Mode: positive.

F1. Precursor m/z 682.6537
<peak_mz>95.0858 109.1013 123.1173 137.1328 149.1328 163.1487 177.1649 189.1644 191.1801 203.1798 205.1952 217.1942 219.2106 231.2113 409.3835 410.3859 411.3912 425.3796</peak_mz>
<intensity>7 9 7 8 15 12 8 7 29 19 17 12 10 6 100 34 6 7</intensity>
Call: Ion C46H84NO2+, likely [M+NH4]+ of C46H80O2; structure open. (p = 0.94). RT = 17.7 min.
Assigned peaks: 425.3796: C30H49O+; 409.3835: C30H49+; 231.2113: C17H27+; 219.2106: C16H27+; 217.1942: C16H25+; 205.1952: C15H25+; 203.1798: C15H23+; 191.1801: C14H23+; 189.1644: C14H21+; 177.1649: C13H21+; 163.1487: C12H19+; 137.1328: C10H17+; 123.1173: C9H15+; 109.1013: C8H13+; 95.0858: C7H11+

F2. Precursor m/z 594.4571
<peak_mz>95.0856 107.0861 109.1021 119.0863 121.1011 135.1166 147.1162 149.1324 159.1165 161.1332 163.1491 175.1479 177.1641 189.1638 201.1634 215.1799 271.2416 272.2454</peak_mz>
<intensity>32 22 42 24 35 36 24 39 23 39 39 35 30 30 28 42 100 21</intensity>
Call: Ion C38H60NO4+, likely [M+NH4]+ of C38H56O4; structure open. (p = 0.97). RT = 17.8 min.
Assigned peaks: 271.2416: C20H31+; 215.1799: C16H23+; 201.1634: C15H21+; 189.1638: C14H21+; 177.1641: C13H21+; 175.1479: C13H19+; 163.1491: C12H19+; 161.1332: C12H17+; 159.1165: C12H15+; 147.1162: C11H15+; 135.1166: C10H15+; 119.0863: C9H11+; 109.1021: C8H13+; 107.0861: C8H11+; 95.0856: C7H11+

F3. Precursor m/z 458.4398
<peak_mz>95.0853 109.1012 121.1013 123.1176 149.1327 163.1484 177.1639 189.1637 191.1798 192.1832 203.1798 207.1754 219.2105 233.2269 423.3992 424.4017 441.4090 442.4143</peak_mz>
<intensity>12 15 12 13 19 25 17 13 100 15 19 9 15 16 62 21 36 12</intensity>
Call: Composition C31H56NO+; not identified further. (p = 0.98). RT = 18.0 min.
Assigned peaks: 441.4090: C31H53O+ (loss of NH3); 423.3992: C31H51+ (loss of H2O + NH3); 233.2269: C17H29+; 219.2105: C16H27+; 207.1754: C14H23O+; 203.1798: C15H23+; 191.1798: C14H23+; 189.1637: C14H21+; 177.1639: C13H21+; 163.1484: C12H19+; 123.1176: C9H15+; 109.1012: C8H13+; 95.0853: C7H11+

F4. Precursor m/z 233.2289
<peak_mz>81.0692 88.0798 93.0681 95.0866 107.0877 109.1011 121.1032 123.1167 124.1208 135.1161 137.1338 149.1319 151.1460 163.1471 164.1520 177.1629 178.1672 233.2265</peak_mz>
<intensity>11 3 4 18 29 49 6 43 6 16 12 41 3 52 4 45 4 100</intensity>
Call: Composition C17H29+; not identified further. (p = 1.00). RT = 18.0 min.
Assigned peaks: 233.2265: precursor; 177.1629: C13H21+ (loss of C4H8); 163.1471: C12H19+ (loss of C5H10); 151.1460: C11H19+ (loss of C6H10); 137.1338: C10H17+ (loss of C7H12); 135.1161: C10H15+ (loss of C7H14); 123.1167: C9H15+; 109.1011: C8H13+; 95.0866: C7H11+; 93.0681: C7H9+; 81.0692: C6H9+

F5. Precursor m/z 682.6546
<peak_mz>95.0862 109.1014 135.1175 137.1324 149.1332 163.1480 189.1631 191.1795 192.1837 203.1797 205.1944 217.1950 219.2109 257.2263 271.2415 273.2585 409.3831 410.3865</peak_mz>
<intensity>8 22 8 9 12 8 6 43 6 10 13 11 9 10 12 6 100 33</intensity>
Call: Ion C46H84NO2+, likely [M+NH4]+ of C46H80O2; structure open. (p = 0.93). RT = 18.3 min.
Assigned peaks: 409.3831: C30H49+; 273.2585: C20H33+; 271.2415: C20H31+; 257.2263: C19H29+; 219.2109: C16H27+; 217.1950: C16H25+; 205.1944: C15H25+; 203.1797: C15H23+; 191.1795: C14H23+; 189.1631: C14H21+; 163.1480: C12H19+; 137.1324: C10H17+; 135.1175: C10H15+; 109.1014: C8H13+; 95.0862: C7H11+

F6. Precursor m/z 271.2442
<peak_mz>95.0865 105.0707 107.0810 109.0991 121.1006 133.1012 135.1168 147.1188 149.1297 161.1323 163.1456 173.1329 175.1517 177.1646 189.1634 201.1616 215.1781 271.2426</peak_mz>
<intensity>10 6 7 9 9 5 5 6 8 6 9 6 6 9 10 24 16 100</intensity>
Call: Composition C20H31+; not identified further. (p = 1.00). RT = 18.5 min.
Assigned peaks: 271.2426: precursor; 215.1781: C16H23+ (loss of C4H8); 201.1616: C15H21+ (loss of C5H10); 189.1634: C14H21+ (loss of C6H10); 177.1646: C13H21+ (loss of C7H10); 173.1329: C13H17+ (loss of C7H14); 161.1323: C12H17+; 135.1168: C10H15+; 133.1012: C10H13+; 109.0991: C8H13+; 105.0707: C8H9+; 95.0865: C7H11+

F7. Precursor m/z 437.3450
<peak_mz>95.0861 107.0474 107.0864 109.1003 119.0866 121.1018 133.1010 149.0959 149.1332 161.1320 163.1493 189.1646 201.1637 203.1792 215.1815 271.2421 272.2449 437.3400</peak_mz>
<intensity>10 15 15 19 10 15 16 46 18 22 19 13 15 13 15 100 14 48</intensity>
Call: Composition C30H45O2+; not identified further. (p = 0.97). RT = 18.5 min.
Assigned peaks: 437.3400: precursor; 271.2421: C20H31+; 215.1815: C16H23+; 203.1792: C15H23+; 201.1637: C15H21+; 189.1646: C14H21+; 163.1493: C12H19+; 161.1320: C12H17+; 149.0959: C10H13O+; 133.1010: C10H13+; 119.0866: C9H11+; 109.1003: C8H13+; 107.0864: C8H11+; 107.0474: C7H7O+; 95.0861: C7H11+

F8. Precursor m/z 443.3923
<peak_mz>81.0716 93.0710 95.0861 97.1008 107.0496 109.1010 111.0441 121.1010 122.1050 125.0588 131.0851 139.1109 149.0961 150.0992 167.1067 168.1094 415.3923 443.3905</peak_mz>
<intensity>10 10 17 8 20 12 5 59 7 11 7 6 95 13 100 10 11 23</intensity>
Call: Composition C30H51O2+; not identified further. (p = 0.99). RT = 18.6 min.
Assigned peaks: 443.3905: precursor; 415.3923: C29H51O+ (loss of CO); 167.1067: C10H15O2+; 149.0961: C10H13O+; 139.1109: C9H15O+; 131.0851: C10H11+; 125.0588: C7H9O2+; 111.0441: C6H7O2+; 109.1010: C8H13+; 107.0496: C7H7O+; 97.1008: C7H13+; 95.0861: C7H11+; 93.0710: C7H9+; 81.0716: C6H9+

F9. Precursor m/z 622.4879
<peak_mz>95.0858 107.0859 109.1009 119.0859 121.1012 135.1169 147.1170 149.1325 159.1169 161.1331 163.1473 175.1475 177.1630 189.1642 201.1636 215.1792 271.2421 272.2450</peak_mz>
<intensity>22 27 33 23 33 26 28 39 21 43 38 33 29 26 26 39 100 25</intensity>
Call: Ion C40H64NO4+, likely [M+NH4]+ of C40H60O4; structure open. (p = 0.96). RT = 18.6 min.
Assigned peaks: 271.2421: C20H31+; 215.1792: C16H23+; 201.1636: C15H21+; 189.1642: C14H21+; 177.1630: C13H21+; 175.1475: C13H19+; 163.1473: C12H19+; 161.1331: C12H17+; 159.1169: C12H15+; 147.1170: C11H15+; 135.1169: C10H15+; 119.0859: C9H11+; 109.1009: C8H13+; 107.0859: C8H11+; 95.0858: C7H11+

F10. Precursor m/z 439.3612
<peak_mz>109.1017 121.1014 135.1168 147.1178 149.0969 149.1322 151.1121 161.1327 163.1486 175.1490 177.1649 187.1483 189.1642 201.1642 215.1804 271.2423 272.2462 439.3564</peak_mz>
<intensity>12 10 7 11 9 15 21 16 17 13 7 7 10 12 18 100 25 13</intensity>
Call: Composition C30H47O2+; not identified further. (p = 1.00). RT = 18.7 min.
Assigned peaks: 439.3564: precursor; 271.2423: C20H31+; 215.1804: C16H23+; 201.1642: C15H21+; 189.1642: C14H21+; 187.1483: C14H19+; 177.1649: C13H21+; 175.1490: C13H19+; 163.1486: C12H19+; 161.1327: C12H17+; 151.1121: C10H15O+; 149.0969: C10H13O+; 147.1178: C11H15+; 135.1168: C10H15+; 109.1017: C8H13+

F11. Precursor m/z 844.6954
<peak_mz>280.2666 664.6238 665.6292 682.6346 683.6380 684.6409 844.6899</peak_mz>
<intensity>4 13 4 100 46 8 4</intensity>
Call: Ion C48H94NO10+, likely [M+H]+ of C48H93NO10; structure open. (p = 0.95). RT = 18.8 min.
Assigned peaks: 844.6899: precursor; 682.6346: C42H84NO5+; 664.6238: C42H82NO4+

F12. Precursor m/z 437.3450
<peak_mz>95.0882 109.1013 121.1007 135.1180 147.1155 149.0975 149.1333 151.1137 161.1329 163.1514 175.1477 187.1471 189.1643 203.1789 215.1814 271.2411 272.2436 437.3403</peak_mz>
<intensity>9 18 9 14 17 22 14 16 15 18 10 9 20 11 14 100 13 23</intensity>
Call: Composition C30H45O2+; not identified further. Likely class: Prenol lipids. (p = 0.97). RT = 19.0 min.
Assigned peaks: 437.3403: precursor; 271.2411: C20H31+; 215.1814: C16H23+; 203.1789: C15H23+; 189.1643: C14H21+; 187.1471: C14H19+; 175.1477: C13H19+; 161.1329: C12H17+; 149.0975: C10H13O+; 147.1155: C11H15+; 135.1180: C10H15+; 109.1013: C8H13+

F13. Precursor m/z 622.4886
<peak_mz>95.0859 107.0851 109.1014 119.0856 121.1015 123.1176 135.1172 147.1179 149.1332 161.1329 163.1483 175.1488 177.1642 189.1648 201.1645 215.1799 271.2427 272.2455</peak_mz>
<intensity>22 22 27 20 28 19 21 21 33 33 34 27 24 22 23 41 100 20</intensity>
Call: Ion C40H64NO4+, likely [M+NH4]+ of C40H60O4; structure open. (p = 0.96). RT = 19.0 min.
Assigned peaks: 271.2427: C20H31+; 215.1799: C16H23+; 201.1645: C15H21+; 189.1648: C14H21+; 177.1642: C13H21+; 175.1488: C13H19+; 163.1483: C12H19+; 161.1329: C12H17+; 147.1179: C11H15+; 135.1172: C10H15+; 123.1176: C9H15+; 119.0856: C9H11+; 109.1014: C8H13+; 107.0851: C8H11+; 95.0859: C7H11+

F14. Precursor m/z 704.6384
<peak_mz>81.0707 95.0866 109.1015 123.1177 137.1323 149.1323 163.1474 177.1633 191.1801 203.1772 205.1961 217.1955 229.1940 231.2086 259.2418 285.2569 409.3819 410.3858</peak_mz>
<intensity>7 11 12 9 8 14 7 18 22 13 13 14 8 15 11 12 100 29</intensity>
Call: Ion C48H82NO2+, likely [M+NH4]+ of C48H78O2; structure open. (p = 0.91). RT = 19.1 min.
Chance of each structure for C48H78O2 [M+NH4]+: C=C(C)C1CCC2(C)CCC3(C)C(CCC4C5(C)CCC(OC(=O)CCCCCCCC=CCC=CCC=CCC)C(C)(C)C5CCC43C)C12 0.05; CCCCCC=CCC=CCC=CCCCCC(=O)OC1CCC2(C)C3=C(CCC2C1(C)C)C1(C)CCC(C(C)CCC=C(C)C)C1(C)CC3 0.04; CCC=CCC=CCC=CCCCCCCCC(=O)OC1CCC2(C)C(CCC3(C)C2CC=C2C4C(C)C(C)CCC4(C)CCC23C)C1(C)C 0.04; something else 0.87
Assigned peaks: 409.3819: C30H49+; 285.2569: C21H33+; 259.2418: C19H31+; 231.2086: C17H27+; 229.1940: C17H25+; 217.1955: C16H25+; 205.1961: C15H25+; 203.1772: C15H23+; 191.1801: C14H23+; 177.1633: C13H21+; 163.1474: C12H19+; 137.1323: C10H17+; 123.1177: C9H15+; 109.1015: C8H13+; 95.0866: C7H11+; 81.0707: C6H9+

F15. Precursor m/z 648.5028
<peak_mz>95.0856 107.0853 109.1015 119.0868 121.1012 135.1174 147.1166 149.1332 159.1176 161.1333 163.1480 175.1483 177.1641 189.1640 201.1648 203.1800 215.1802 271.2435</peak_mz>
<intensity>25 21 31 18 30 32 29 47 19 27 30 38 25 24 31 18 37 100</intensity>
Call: Ion C42H66NO4+, likely [M+NH4]+ of C42H62O4; structure open. (p = 0.98). RT = 19.2 min.
Chance of each structure for C42H62O4 [M+NH4]+: C=CC1(C)CCC2C(=CCC3C(C)(COC(=O)C(=O)OCC4(C)CCCC5(C)C6CCC(C)(C=C)CC6=CCC45)CCCC23C)C1 (in silico) 0.13; something else 0.87
Assigned peaks: 271.2435: C20H31+; 215.1802: C16H23+; 203.1800: C15H23+; 201.1648: C15H21+; 189.1640: C14H21+; 177.1641: C13H21+; 175.1483: C13H19+; 163.1480: C12H19+; 161.1333: C12H17+; 159.1176: C12H15+; 147.1166: C11H15+; 135.1174: C10H15+; 119.0868: C9H11+; 109.1015: C8H13+; 107.0853: C8H11+; 95.0856: C7H11+

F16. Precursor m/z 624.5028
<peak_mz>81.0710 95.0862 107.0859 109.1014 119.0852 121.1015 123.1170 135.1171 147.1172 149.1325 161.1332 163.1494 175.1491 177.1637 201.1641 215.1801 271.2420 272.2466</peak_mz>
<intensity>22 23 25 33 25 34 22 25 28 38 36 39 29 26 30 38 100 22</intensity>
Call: Ion C40H66NO4+, likely [M+NH4]+ of C40H62O4; structure open. (p = 0.94). RT = 19.3 min.
Assigned peaks: 271.2420: C20H31+; 215.1801: C16H23+; 201.1641: C15H21+; 177.1637: C13H21+; 175.1491: C13H19+; 163.1494: C12H19+; 161.1332: C12H17+; 147.1172: C11H15+; 135.1171: C10H15+; 123.1170: C9H15+; 119.0852: C9H11+; 109.1014: C8H13+; 107.0859: C8H11+; 95.0862: C7H11+; 81.0710: C6H9+

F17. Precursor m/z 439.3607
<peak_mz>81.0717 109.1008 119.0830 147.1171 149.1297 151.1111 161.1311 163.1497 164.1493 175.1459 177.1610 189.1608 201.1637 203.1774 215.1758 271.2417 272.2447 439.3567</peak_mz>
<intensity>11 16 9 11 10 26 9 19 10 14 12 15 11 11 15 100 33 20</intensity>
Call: Composition C30H47O2+; not identified further. (p = 1.00). RT = 19.3 min.
Assigned peaks: 439.3567: precursor; 271.2417: C20H31+; 203.1774: C15H23+; 201.1637: C15H21+; 175.1459: C13H19+; 163.1497: C12H19+; 161.1311: C12H17+; 151.1111: C10H15O+; 147.1171: C11H15+; 109.1008: C8H13+

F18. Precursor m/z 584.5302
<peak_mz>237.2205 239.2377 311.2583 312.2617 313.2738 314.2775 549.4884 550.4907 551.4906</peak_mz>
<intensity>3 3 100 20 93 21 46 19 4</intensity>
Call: Ion C35H70NO5+, likely [M+NH4]+ of C35H66O5; structure open. Likely class: Glycerolipids. (p = 0.99). RT = 19.4 min.
Assigned peaks: 549.4884: C35H65O4+ (loss of H2O + NH3); 313.2738: C19H37O3+; 311.2583: C19H35O3+

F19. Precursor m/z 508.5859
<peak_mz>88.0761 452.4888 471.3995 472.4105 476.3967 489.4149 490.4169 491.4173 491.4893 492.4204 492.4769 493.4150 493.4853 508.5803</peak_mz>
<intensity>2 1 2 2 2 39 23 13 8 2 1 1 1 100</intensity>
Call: No annotation. RT = 19.6 min

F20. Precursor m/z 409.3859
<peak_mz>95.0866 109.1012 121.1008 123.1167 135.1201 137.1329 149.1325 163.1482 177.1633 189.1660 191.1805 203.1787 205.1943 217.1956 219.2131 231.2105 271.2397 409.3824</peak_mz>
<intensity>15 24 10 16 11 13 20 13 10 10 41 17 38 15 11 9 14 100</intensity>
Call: Composition C30H49+; not identified further. Possibly formed in the source. (p = 0.91). RT = 19.7 min.
Assigned peaks: 271.2397: C20H31+; 231.2105: C17H27+; 217.1956: C16H25+; 205.1943: C15H25+; 203.1787: C15H23+; 191.1805: C14H23+; 177.1633: C13H21+; 163.1482: C12H19+; 137.1329: C10H17+; 123.1167: C9H15+; 109.1012: C8H13+; 95.0866: C7H11+

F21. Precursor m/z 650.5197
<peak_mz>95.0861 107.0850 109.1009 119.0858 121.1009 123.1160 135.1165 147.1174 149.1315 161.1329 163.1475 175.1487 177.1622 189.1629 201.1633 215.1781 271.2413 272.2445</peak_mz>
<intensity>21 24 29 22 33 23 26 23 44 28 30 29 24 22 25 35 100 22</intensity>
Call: Ion C42H68NO4+, likely [M+NH4]+ of C42H64O4; structure open. Likely class: Prenol lipids. (p = 0.98). RT = 19.9 min.
Assigned peaks: 271.2413: C20H31+; 215.1781: C16H23+; 201.1633: C15H21+; 189.1629: C14H21+; 177.1622: C13H21+; 175.1487: C13H19+; 163.1475: C12H19+; 161.1329: C12H17+; 147.1174: C11H15+; 135.1165: C10H15+; 123.1160: C9H15+; 119.0858: C9H11+; 109.1009: C8H13+; 107.0850: C8H11+; 95.0861: C7H11+

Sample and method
Source given for the study: eudicotyledons
Acquired on: Maxis II q-TOF
Preparation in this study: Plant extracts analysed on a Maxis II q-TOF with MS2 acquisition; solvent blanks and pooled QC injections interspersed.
Material: stem
Dataset: Various plant parts
MassIVE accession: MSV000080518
